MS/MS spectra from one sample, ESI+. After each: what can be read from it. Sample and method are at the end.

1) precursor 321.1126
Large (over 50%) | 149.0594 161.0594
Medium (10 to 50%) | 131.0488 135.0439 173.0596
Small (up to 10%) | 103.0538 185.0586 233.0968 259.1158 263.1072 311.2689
Composition C20H17O4+; not identified further. (p = 0.99). RT 0.6 min.
Fragment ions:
  m/z 103.0538 C8H7+
  m/z 131.0488 C9H7O+
  m/z 135.0439 C8H7O2+
  m/z 149.0594 C9H9O2+
  m/z 161.0594 C10H9O2+
  m/z 173.0596 C11H9O2+
  m/z 185.0586 C12H9O2+

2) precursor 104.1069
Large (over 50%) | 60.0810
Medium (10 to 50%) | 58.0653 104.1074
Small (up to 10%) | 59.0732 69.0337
Choline, C[N+](C)(C)CCO; C5H14NO, [M]+. No standard was run. Likely class: Organonitrogen compounds. (p = 0.93). RT 0.8 min.
Candidates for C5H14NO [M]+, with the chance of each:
  0.93 Choline, C[N+](C)(C)CCO
  0.07 something else
Fragment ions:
  m/z 58.0653 C3H8N+ dimethyliminium
  m/z 60.0810 C3H10N+ protonated trimethylamine
  m/z 104.1074 C5H14NO+ precursor

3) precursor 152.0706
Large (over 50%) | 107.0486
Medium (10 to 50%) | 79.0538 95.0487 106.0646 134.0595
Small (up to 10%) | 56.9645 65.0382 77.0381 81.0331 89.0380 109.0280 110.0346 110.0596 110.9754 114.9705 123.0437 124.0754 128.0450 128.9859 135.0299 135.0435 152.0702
Composition C8H10NO2+; not identified further. (p = 1.00). RT 1.0 min.
Fragment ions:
  m/z 77.0381 C6H5+
  m/z 79.0538 C6H7+
  m/z 81.0331 C5H5O+
  m/z 89.0380 C7H5+
  m/z 95.0487 C6H7O+
  m/z 106.0646 C7H8N+
  m/z 107.0486 C7H7O+
  m/z 109.0280 C6H5O2+
  m/z 110.0596 C6H8NO+
  m/z 123.0437 C7H7O2+
  m/z 124.0754 C7H10NO+
  m/z 134.0595 C8H8NO+
  m/z 135.0435 C8H7O2+
  m/z 152.0702 C8H10NO2+ precursor

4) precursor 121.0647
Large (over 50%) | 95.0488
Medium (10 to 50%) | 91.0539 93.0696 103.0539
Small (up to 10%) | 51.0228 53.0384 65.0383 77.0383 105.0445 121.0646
Composition C8H9O+; not identified further. (p = 1.00). RT 1.1 min.
Fragment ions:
  m/z 51.0228 C4H3+
  m/z 53.0384 C4H5+
  m/z 77.0383 C6H5+
  m/z 91.0539 C7H7+
  m/z 93.0696 C7H9+
  m/z 95.0488 C6H7O+
  m/z 103.0539 C8H7+
  m/z 121.0646 C8H9O+ precursor

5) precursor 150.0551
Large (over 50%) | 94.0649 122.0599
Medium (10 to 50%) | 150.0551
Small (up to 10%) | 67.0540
Composition C8H8NO2+; not identified further. Likely class: Pyridines and derivatives. (p = 1.00). RT 1.3 min.
Candidates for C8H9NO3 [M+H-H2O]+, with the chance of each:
  0.30 Pyridoxal, Cc1ncc(CO)c(C=O)c1O
  0.70 something else
Fragment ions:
  m/z 94.0649 C6H8N+
  m/z 122.0599 C7H8NO+
  m/z 150.0551 C8H8NO2+ precursor

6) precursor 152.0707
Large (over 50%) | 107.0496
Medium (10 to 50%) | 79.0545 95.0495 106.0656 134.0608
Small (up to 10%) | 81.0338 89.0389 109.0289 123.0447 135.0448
Composition C8H10NO2+; not identified further. (p = 1.00). RT 2.1 min.
Candidates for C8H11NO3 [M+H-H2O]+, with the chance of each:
  0.38 Norepinephrine, NCC(O)c1ccc(O)c(O)c1
  0.03 2-(2-amino-1-hydroxyethyl)benzene-1,4-diol, NCC(O)c1cc(O)ccc1O
  0.59 something else
Fragment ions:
  m/z 79.0545 C6H7+
  m/z 81.0338 C5H5O+
  m/z 95.0495 C6H7O+
  m/z 106.0656 C7H8N+
  m/z 107.0496 C7H7O+
  m/z 109.0289 C6H5O2+

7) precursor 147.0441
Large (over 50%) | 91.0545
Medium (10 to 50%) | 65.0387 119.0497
Composition C9H7O2+; not identified further. (p = 1.00). RT 2.2 min.
Fragment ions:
  m/z 65.0387 C5H5+
  m/z 91.0545 C7H7+
  m/z 119.0497 C8H7O+

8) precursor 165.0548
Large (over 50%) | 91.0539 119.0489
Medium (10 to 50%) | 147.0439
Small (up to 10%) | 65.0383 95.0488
Composition C9H9O3+; not identified further. Likely class: Cinnamic acids and derivatives. (p = 1.00). RT 2.2 min.
Fragment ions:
  m/z 65.0383 C5H5+
  m/z 91.0539 C7H7+
  m/z 95.0488 C6H7O+
  m/z 119.0489 C8H7O+
  m/z 147.0439 C9H7O2+

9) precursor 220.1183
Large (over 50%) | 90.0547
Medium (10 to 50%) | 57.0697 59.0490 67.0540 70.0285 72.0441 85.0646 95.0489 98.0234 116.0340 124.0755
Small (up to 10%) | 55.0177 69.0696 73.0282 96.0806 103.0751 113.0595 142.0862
Putatively pantothenic acid (C9H17NO5, [M+H]+): CC(C)(CO)C(O)C(=O)NCCC(=O)O. RT 2.2 min.
Fragment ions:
  m/z 55.0177 C3H3O+
  m/z 57.0697 C4H9+
  m/z 59.0490 C3H7O+
  m/z 67.0540 C5H7+
  m/z 69.0696 C5H9+
  m/z 70.0285 C3H4NO+
  m/z 72.0441 C3H6NO+
  m/z 73.0282 C3H5O2+
  m/z 85.0646 C5H9O+
  m/z 90.0547 C3H8NO2+
  m/z 95.0489 C6H7O+
  m/z 96.0806 C6H10N+
  m/z 98.0234 C4H4NO2+
  m/z 103.0751 C5H11O2+ from *C(O)C(C)(C)CO
  m/z 113.0595 C6H9O2+
  m/z 116.0340 C4H6NO3+ from *C(=O)NCCC(=O)O
  m/z 124.0755 C7H10NO+
  m/z 142.0862 C7H12NO2+

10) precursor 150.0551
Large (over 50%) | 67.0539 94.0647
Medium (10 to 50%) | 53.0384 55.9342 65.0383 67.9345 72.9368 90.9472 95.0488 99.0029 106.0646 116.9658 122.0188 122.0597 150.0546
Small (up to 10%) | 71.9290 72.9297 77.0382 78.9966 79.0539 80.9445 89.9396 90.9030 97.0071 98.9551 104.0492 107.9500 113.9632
Composition C8H8NO2+; not identified further. (p = 1.00). RT 2.3 min.
Fragment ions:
  m/z 53.0384 C4H5+
  m/z 65.0383 C5H5+
  m/z 67.0539 C5H7+
  m/z 77.0382 C6H5+
  m/z 79.0539 C6H7+
  m/z 94.0647 C6H8N+
  m/z 95.0488 C6H7O+
  m/z 106.0646 C7H8N+
  m/z 122.0597 C7H8NO+
  m/z 150.0546 C8H8NO2+ precursor

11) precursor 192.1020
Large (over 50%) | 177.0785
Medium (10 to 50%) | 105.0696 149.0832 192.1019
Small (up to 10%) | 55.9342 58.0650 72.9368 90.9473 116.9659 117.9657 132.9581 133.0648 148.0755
Composition C11H14NO2+; not identified further. (p = 0.99). RT 2.4 min.
Fragment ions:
  m/z 105.0696 C8H9+
  m/z 133.0648 C9H9O+
  m/z 148.0755 C9H10NO+
  m/z 149.0832 C9H11NO+•
  m/z 177.0785 C10H11NO2+•
  m/z 192.1019 C11H14NO2+ precursor

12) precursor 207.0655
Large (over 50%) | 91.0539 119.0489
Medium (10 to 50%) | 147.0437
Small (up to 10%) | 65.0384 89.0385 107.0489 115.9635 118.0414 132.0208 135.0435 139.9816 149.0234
Composition C11H11O4+; not identified further. (p = 1.00). RT 2.8 min.
Fragment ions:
  m/z 65.0384 C5H5+
  m/z 91.0539 C7H7+
  m/z 107.0489 C7H7O+
  m/z 119.0489 C8H7O+
  m/z 147.0437 C9H7O2+
  m/z 149.0234 C8H5O3+

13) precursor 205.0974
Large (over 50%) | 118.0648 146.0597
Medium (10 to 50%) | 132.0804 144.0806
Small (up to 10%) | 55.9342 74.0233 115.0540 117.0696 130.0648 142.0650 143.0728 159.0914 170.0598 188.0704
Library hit: Tryptophan; C11H12N2O2; [M+H]+; NC(Cc1c[nH]c2ccccc12)C(=O)O. RT 2.8 min.
Fragment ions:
  m/z 74.0233 C2H4NO2+
  m/z 115.0540 C9H7+
  m/z 117.0696 C9H9+
  m/z 118.0648 C8H8N+ from *c1c[nH]c2ccccc12
  m/z 130.0648 C9H8N+ indolylmethyl (quinolinium)
  m/z 132.0804 C9H10N+ from *Cc1c[nH]c2ccccc12
  m/z 142.0650 C10H8N+
  m/z 144.0806 C10H10N+
  m/z 146.0597 C9H8NO+
  m/z 159.0914 C10H11N2+ tryptophan immonium
  m/z 170.0598 C11H8NO+
  m/z 188.0704 C11H10NO2+

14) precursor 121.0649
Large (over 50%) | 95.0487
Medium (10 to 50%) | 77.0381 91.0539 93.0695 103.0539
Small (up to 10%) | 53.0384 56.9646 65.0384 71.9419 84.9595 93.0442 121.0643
Composition C8H9O+; not identified further. (p = 1.00). RT 2.9 min.
Fragment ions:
  m/z 53.0384 C4H5+
  m/z 65.0384 C5H5+
  m/z 77.0381 C6H5+
  m/z 91.0539 C7H7+
  m/z 93.0695 C7H9+
  m/z 95.0487 C6H7O+
  m/z 103.0539 C8H7+
  m/z 121.0643 C8H9O+ precursor

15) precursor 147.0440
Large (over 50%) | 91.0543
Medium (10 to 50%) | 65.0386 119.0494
Composition C9H7O2+; not identified further. (p = 1.00). RT 3.1 min.
Fragment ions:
  m/z 65.0386 C5H5+
  m/z 91.0543 C7H7+
  m/z 119.0494 C8H7O+

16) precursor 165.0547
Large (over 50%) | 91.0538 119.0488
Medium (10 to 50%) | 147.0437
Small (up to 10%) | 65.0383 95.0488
Composition C9H9O3+; not identified further. (p = 1.00). RT 3.1 min.
Fragment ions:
  m/z 65.0383 C5H5+
  m/z 91.0538 C7H7+
  m/z 95.0488 C6H7O+
  m/z 119.0488 C8H7O+
  m/z 147.0437 C9H7O2+

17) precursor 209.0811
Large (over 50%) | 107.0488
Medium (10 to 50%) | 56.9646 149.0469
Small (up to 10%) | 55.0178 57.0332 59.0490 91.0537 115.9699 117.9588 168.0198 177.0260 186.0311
Composition C11H13O4+; not identified further. May be an in-source fragment. (p = 0.98). RT 3.2 min.
Fragment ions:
  m/z 57.0332 C3H5O+
  m/z 59.0490 C3H7O+
  m/z 91.0537 C7H7+
  m/z 107.0488 C7H7O+

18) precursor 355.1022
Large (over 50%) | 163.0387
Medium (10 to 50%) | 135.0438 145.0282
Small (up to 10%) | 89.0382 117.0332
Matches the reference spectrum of Chlorogenic Acid. Formula C16H18O9, ion [M+H]+, structure c1cc(C=CC(=O)OC2CC(O)(C(=O)O)CC(O)C2O)cc(O)c1O. The isomer Cryptochlorogenic acid (O=C(C=Cc1ccc(O)c(O)c1)OC1C(O)CC(O)(C(=O)O)CC1O) fits about as well. RT 3.2 min.
Fragment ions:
  m/z 89.0382 C7H5+
  m/z 117.0332 C8H5O+
  m/z 135.0438 C8H7O2+
  m/z 145.0282 C9H5O2+
  m/z 163.0387 C9H7O3+

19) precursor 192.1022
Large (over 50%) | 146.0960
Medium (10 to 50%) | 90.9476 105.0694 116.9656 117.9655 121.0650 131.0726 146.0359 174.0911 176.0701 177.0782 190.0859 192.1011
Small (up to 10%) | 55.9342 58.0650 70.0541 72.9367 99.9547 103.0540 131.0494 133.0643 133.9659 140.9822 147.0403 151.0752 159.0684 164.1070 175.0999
Composition C11H14NO2+; not identified further. (p = 0.98). RT 3.4 min.
Fragment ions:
  m/z 58.0650 C3H8N+
  m/z 103.0540 C8H7+
  m/z 105.0694 C8H9+
  m/z 121.0650 C8H9O+
  m/z 131.0494 C9H7O+
  m/z 131.0726 C9H9N+•
  m/z 133.0643 C9H9O+
  m/z 146.0359 C9H6O2+•
  m/z 146.0960 C10H12N+
  m/z 151.0752 C9H11O2+
  m/z 164.1070 C10H14NO+
  m/z 174.0911 C11H12NO+
  m/z 176.0701 C10H10NO2+
  m/z 177.0782 C10H11NO2+•
  m/z 192.1011 C11H14NO2+ precursor

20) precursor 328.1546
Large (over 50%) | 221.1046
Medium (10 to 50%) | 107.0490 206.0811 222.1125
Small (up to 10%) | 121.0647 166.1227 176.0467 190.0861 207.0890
Composition C19H22NO4+; not identified further. (p = 1.00). RT 3.5 min.
Fragment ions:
  m/z 107.0490 C7H7O+
  m/z 121.0647 C8H9O+
  m/z 166.1227 C10H16NO+
  m/z 190.0861 C11H12NO2+
  m/z 206.0811 C11H12NO3+
  m/z 221.1046 C12H15NO3+•
  m/z 222.1125 C12H16NO3+

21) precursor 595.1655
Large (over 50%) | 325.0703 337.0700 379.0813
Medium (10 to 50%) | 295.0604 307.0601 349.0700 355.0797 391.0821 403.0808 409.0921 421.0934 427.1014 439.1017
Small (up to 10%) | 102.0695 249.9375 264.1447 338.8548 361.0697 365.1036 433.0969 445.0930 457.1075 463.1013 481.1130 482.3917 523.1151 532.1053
[M+H]+, C27H30O15, O=c1cc(-c2ccc(O)cc2)oc2c(C3OC(CO)C(O)C(O)C3O)c(O)c(C3OC(CO)C(O)C(O)C3O)c(O)c12, Vicenin 2 [level 2]. RT 3.7 min.
Fragment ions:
  m/z 295.0604 C17H11O5+
  m/z 307.0601 C18H11O5+
  m/z 325.0703 C18H13O6+
  m/z 337.0700 C19H13O6+
  m/z 355.0797 C19H15O7+
  m/z 427.1014 C22H19O9+
  m/z 433.0969 C17H21O13+
  m/z 463.1013 C25H19O9+
  m/z 481.1130 C25H21O10+

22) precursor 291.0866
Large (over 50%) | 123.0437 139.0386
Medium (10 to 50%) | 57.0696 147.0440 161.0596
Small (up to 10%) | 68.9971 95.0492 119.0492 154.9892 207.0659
[M+H]+, C15H14O6, c1(O)ccc(C2Oc3cc(O)cc(O)c3CC2O)cc1O, epicatechin [level 2] The isomer 3`,4,4`,5,7-Pentahydroxyflavan (Oc1cc(O)c2c(c1)OC(c1ccc(O)c(O)c1)CC2O) fits about as well. RT 3.8 min.
Fragment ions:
  m/z 119.0492 C8H7O+
  m/z 123.0437 C7H7O2+
  m/z 139.0386 C7H7O3+
  m/z 147.0440 C9H7O2+
  m/z 161.0596 C10H9O2+

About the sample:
Sample origin: Piper fimbriulatum
Run details: method: Orbitrap ID-X, LC-MS/MS
Dataset: MZmine-GNPS FBMN-IIMN Workshop Prague 2021 Raw and Processeed Data
Tags: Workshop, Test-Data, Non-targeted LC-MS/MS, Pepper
